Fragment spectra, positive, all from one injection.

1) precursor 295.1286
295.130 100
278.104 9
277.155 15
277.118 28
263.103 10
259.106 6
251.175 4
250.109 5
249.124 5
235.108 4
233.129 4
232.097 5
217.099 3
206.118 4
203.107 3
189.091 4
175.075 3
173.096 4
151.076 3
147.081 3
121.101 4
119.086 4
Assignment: The ion is C14H19N2O5+. RT = 2.7 min.
Peak formulas, by exact mass: 119.086: C9H11+ (C5H8N2O5 lost) | 147.081: C10H11O+ (C4H8N2O4 lost) | 151.076: C9H11O2+ (C5H8N2O3 lost) | 175.075: C11H11O2+ (C3H8N2O3 lost) | 189.091: C12H13O2+ (C2H6N2O3 lost) | 203.107: C13H15O2+ (CH4N2O3 lost) | 206.118: C12H16NO2+ (C2H3NO3 lost) | 232.097: C13H14NO3+ (CH5NO2 lost) | 233.129: C13H17N2O2+ (CH2O3 lost) | 235.108: C12H15N2O3+ (C2H4O2 lost) | 249.124: C13H17N2O3+ (CH2O2 lost) | 263.103: C13H15N2O4+ (CH4O lost) | 277.118: C14H17N2O4+ (H2O lost) | 295.130: C14H19N2O5+ (precursor)

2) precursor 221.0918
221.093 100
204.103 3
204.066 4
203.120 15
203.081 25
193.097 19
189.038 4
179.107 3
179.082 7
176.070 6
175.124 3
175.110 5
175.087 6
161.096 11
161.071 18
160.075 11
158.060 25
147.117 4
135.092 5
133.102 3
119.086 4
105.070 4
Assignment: C11H13N2O3+; most likely C11H12N2O3 as [M+H]+. No structure assigned. RT = 2.7 min.
Chance of each structure for C11H12N2O3 [M+H]+: 16% 5-hydroxy-l-tryptophan, NC(Cc1c[nH]c2ccc(O)cc12)C(=O)O | 3% 3-(2-amino-7-hydroxy-1H-indol-3-yl)propanoic acid, Nc1[nH]c2c(O)cccc2c1CCC(=O)O | 3% 3-(2-amino-5-hydroxy-1H-indol-3-yl)propanoic acid, Nc1[nH]c2ccc(O)cc2c1CCC(=O)O | 78% other
Peak formulas, by exact mass: 105.070: C8H9+ (C3H4N2O3 lost) | 119.086: C9H11+ (C2H2N2O3 lost) | 158.060: C10H8NO+ (CH5NO2 lost) | 160.075: C10H10NO+ (CH3NO2 lost) | 161.071: C9H9N2O+ (C2H4O2 lost) | 175.087: C10H11N2O+ (CH2O2 lost) | 179.082: C9H11N2O2+ (C2H2O lost) | 193.097: C10H13N2O2+ (CO lost) | 203.081: C11H11N2O2+ (H2O lost) | 204.066: C11H10NO3+ (NH3 lost) | 221.093: C11H13N2O3+ (precursor)

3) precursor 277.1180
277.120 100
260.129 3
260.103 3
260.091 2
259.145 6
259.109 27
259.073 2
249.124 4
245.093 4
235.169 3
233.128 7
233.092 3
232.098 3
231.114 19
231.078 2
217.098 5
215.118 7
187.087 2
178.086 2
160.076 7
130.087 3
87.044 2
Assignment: The ion is C14H17N2O4+. RT = 2.9 min.
Peak formulas, by exact mass: 87.044: C4H7O2+ (C10H10N2O2 lost) | 130.087: C6H12NO2+ (C8H5NO2 lost) | 160.076: C10H10NO+ (C4H7NO3 lost) | 178.086: C10H12NO2+ (C4H5NO2 lost) | 187.087: C11H11N2O+ (C3H6O3 lost) | 215.118: C13H15N2O+ (CH2O3 lost) | 217.098: C12H13N2O2+ (C2H4O2 lost) | 231.114: C13H15N2O2+ (CH2O2 lost) | 232.098: C13H14NO3+ (CH3NO lost) | 233.092: C12H13N2O3+ (C2H4O lost) | 233.128: C13H17N2O2+ (CO2 lost) | 245.093: C13H13N2O3+ (CH4O lost) | 249.124: C13H17N2O3+ (CO lost) | 259.109: C14H15N2O3+ (H2O lost) | 260.091: C14H14NO4+ (NH3 lost) | 277.120: C14H17N2O4+ (precursor)

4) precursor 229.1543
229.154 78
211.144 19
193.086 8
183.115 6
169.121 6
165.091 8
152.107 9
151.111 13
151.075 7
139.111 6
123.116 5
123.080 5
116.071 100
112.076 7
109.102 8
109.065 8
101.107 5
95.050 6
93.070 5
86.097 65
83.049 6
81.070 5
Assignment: C11H21N2O3+; most likely C11H20N2O3 as [M+H]+. No structure assigned. Class: Carboxylic acids and derivatives. RT = 2.9 min.
Chance of each structure for C11H20N2O3 [M+H]+: 15% Leucylproline, CC(C)CC(N)C(=O)N1CCCC1C(=O)O | 6% H-Ile-Pro-OH, CCC(C)C(N)C(=O)N1CCCC1C(=O)O | 79% other
Peak formulas, by exact mass: 81.070: C6H9+ (C5H12N2O3 lost) | 83.049: C5H7O+ (C6H14N2O2 lost) | 86.097: C5H12N+ (C6H9NO3 lost) | 93.070: C7H9+ (C4H12N2O3 lost) | 95.050: C6H7O+ (C5H14N2O2 lost) | 101.107: C5H13N2+ (C6H8O3 lost) | 109.065: C7H9O+ (C4H12N2O2 lost) | 109.102: C8H13+ (C3H8N2O3 lost) | 112.076: C6H10NO+ (C5H11NO2 lost) | 116.071: C5H10NO2+ (C6H11NO lost) | 123.116: C9H15+ (C2H6N2O3 lost) | 139.111: C9H15O+ (C2H6N2O2 lost) | 151.075: C9H11O2+ (C2H10N2O lost) | 151.111: C10H15O+ (CH6N2O2 lost) | 152.107: C9H14NO+ (C2H7NO2 lost) | 165.091: C10H13O2+ (CH8N2O lost) | 211.144: C11H19N2O2+ (H2O lost) | 229.154: C11H21N2O3+ (precursor)

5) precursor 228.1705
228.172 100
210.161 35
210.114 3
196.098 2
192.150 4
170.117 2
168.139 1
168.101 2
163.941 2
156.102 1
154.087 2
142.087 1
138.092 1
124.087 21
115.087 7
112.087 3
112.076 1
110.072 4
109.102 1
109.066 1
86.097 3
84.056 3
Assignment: The ion is C11H22N3O2+. RT = 3.0 min.
Peak formulas, by exact mass: 84.056: C3H6N3+ (C8H16O2 lost) | 86.097: C5H12N+ (C6H10N2O2 lost) | 110.072: C5H8N3+ (C6H14O2 lost) | 112.087: C5H10N3+ (C6H12O2 lost) | 115.087: C5H11N2O+ (C6H11NO lost) | 124.087: C6H10N3+ (C5H12O2 lost) | 154.087: C8H12NO2+ (C3H10N2 lost) | 168.139: C10H18NO+ (CH4N2O lost) | 170.117: C9H16NO2+ (C2H6N2 lost) | 192.150: C11H18N3+ (2 H2O lost) | 210.161: C11H20N3O+ (H2O lost) | 228.172: C11H22N3O2+ (precursor)

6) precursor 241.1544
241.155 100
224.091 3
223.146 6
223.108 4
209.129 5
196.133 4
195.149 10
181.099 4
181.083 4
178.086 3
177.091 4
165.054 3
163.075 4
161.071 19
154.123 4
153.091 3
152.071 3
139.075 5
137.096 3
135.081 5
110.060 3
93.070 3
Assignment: The ion is C12H21N2O3+. RT = 3.0 min.
Peak formulas, by exact mass: 93.070: C7H9+ (C5H12N2O3 lost) | 110.060: C6H8NO+ (C6H13NO2 lost) | 137.096: C9H13O+ (C3H8N2O2 lost) | 139.075: C8H11O2+ (C4H10N2O lost) | 152.071: C8H10NO2+ (C4H11NO lost) | 153.091: C9H13O2+ (C3H8N2O lost) | 154.123: C9H16NO+ (C3H5NO2 lost) | 161.071: C9H9N2O+ (C3H12O2 lost) | 177.091: C11H13O2+ (CH8N2O lost) | 178.086: C10H12NO2+ (C2H9NO lost) | 195.149: C11H19N2O+ (CH2O2 lost) | 196.133: C11H18NO2+ (CH3NO lost) | 209.129: C11H17N2O2+ (CH4O lost) | 241.155: C12H21N2O3+ (precursor)

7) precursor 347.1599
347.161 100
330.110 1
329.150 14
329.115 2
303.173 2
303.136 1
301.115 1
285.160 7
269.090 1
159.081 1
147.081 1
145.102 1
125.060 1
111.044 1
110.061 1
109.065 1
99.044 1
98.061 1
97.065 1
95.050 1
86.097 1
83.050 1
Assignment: Ion C18H23N2O5+; neutral C18H22N2O5, RDBE 9; structure open. RT = 3.2 min.
Peak formulas, by exact mass: 83.050: C5H7O+ | 86.097: C5H12N+ | 95.050: C6H7O+ | 97.065: C6H9O+ | 98.061: C5H8NO+ | 99.044: C5H7O2+ | 109.065: C7H9O+ | 110.061: C6H8NO+ | 111.044: C6H7O2+ | 125.060: C7H9O2+ | 147.081: C10H11O+ | 159.081: C11H11O+ (C7H12N2O4 lost) | 285.160: C17H21N2O2+ (CH2O3 lost) | 329.150: C18H21N2O4+ (H2O lost) | 347.161: C18H23N2O5+ (precursor)

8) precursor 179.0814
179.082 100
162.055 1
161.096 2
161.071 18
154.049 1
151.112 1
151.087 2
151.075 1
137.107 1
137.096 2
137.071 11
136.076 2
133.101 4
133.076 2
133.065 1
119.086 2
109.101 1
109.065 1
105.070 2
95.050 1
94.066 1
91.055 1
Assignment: The ion is C9H11N2O2+. RT = 3.4 min.
Peak formulas, by exact mass: 91.055: C7H7+ (C2H4N2O2 lost) | 94.066: C6H8N+ (C3H3NO2 lost) | 95.050: C6H7O+ (C3H4N2O lost) | 105.070: C8H9+ (CH2N2O2 lost) | 109.065: C7H9O+ (C2H2N2O lost) | 133.076: C8H9N2+ (CH2O2 lost) | 136.076: C8H10NO+ (HNCO lost) | 137.071: C7H9N2O+ (C2H2O lost) | 151.087: C8H11N2O+ (CO lost) | 161.071: C9H9N2O+ (H2O lost) | 162.055: C9H8NO2+ (NH3 lost) | 179.082: C9H11N2O2+ (precursor)

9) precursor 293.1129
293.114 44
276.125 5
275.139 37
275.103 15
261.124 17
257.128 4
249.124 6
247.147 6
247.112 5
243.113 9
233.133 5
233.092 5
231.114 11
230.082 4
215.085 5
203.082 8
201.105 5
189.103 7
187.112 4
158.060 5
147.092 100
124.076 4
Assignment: C14H17N2O5+; most likely C14H16N2O5 as [M+H]+. No structure assigned. RT = 3.5 min.
Peak formulas, by exact mass: 124.076: C7H10NO+ (C7H7NO4 lost) | 147.092: C9H11N2+ (C5H6O5 lost) | 158.060: C10H8NO+ (C4H9NO4 lost) | 203.082: C11H11N2O2+ (C3H6O3 lost) | 231.114: C13H15N2O2+ (CH2O3 lost) | 233.092: C12H13N2O3+ (C2H4O2 lost) | 249.124: C13H17N2O3+ (CO2 lost) | 275.103: C14H15N2O4+ (H2O lost) | 293.114: C14H17N2O5+ (precursor)

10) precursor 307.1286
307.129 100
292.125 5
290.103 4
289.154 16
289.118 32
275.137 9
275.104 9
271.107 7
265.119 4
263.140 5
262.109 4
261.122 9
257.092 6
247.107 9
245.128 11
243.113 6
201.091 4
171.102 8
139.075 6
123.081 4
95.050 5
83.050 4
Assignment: The ion is C15H19N2O5+. RT = 3.6 min.
Peak formulas, by exact mass: 83.050: C5H7O+ | 95.050: C6H7O+ | 139.075: C8H11O2+ (C7H8N2O3 lost) | 171.102: C9H15O3+ (C6H4N2O2 lost) | 201.091: C13H13O2+ (C2H6N2O3 lost) | 243.113: C14H15N2O2+ (CH2O2 + H2O lost) | 245.128: C14H17N2O2+ (CH2O3 lost) | 257.092: C14H13N2O3+ (CH6O2 lost) | 263.140: C14H19N2O3+ (CO2 lost) | 265.119: C13H17N2O4+ (C2H2O lost) | 289.118: C15H17N2O4+ (H2O lost) | 290.103: C15H16NO5+ (NH3 lost) | 307.129: C15H19N2O5+ (precursor)

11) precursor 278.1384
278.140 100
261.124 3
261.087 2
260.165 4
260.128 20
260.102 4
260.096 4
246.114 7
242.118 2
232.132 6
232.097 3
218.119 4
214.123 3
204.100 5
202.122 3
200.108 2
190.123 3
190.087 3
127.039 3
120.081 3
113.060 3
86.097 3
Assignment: The ion is C15H20NO4+. RT = 3.7 min.
Peak formulas, by exact mass: 86.097: C5H12N+ (C10H8O4 lost) | 113.060: C6H9O2+ (C9H11NO2 lost) | 120.081: C8H10N+ (C7H10O4 lost) | 127.039: C6H7O3+ (C9H13NO lost) | 190.087: C11H12NO2+ (C4H8O2 lost) | 190.123: C12H16NO+ (C3H4O3 lost) | 200.108: C13H14NO+ (C2H6O3 lost) | 202.122: C13H16NO+ (C2H4O3 lost) | 214.123: C14H16NO+ (CH2O2 + H2O lost) | 232.097: C13H14NO3+ (C2H6O lost) | 242.118: C15H16NO2+ (2 H2O lost) | 260.128: C15H18NO3+ (H2O lost) | 278.140: C15H20NO4+ (precursor)

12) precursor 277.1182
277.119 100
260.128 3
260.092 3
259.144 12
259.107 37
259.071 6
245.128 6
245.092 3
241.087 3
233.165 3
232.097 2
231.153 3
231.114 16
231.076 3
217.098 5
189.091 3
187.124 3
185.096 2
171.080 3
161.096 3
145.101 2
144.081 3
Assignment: The ion is C14H17N2O4+. RT = 3.7 min.
Peak formulas, by exact mass: 144.081: C10H10N+ (C4H7NO4 lost) | 171.080: C12H11O+ (C2H6N2O3 lost) | 185.096: C13H13O+ (CH4N2O3 lost) | 189.091: C12H13O2+ (C2H4N2O2 lost) | 217.098: C12H13N2O2+ (C2H4O2 lost) | 231.076: C12H11N2O3+ (C2H6O lost) | 232.097: C13H14NO3+ (CH3NO lost) | 245.092: C13H13N2O3+ (CH4O lost) | 259.107: C14H15N2O3+ (H2O lost) | 260.092: C14H14NO4+ (NH3 lost) | 277.119: C14H17N2O4+ (precursor)

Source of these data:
Source given for the study: environmental samples
Acquired on: Q Exactive
Preparation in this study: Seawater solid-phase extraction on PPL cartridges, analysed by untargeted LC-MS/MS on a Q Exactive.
Extract: PPL solid-phase extraction
Material: coastal sea water DOM
Data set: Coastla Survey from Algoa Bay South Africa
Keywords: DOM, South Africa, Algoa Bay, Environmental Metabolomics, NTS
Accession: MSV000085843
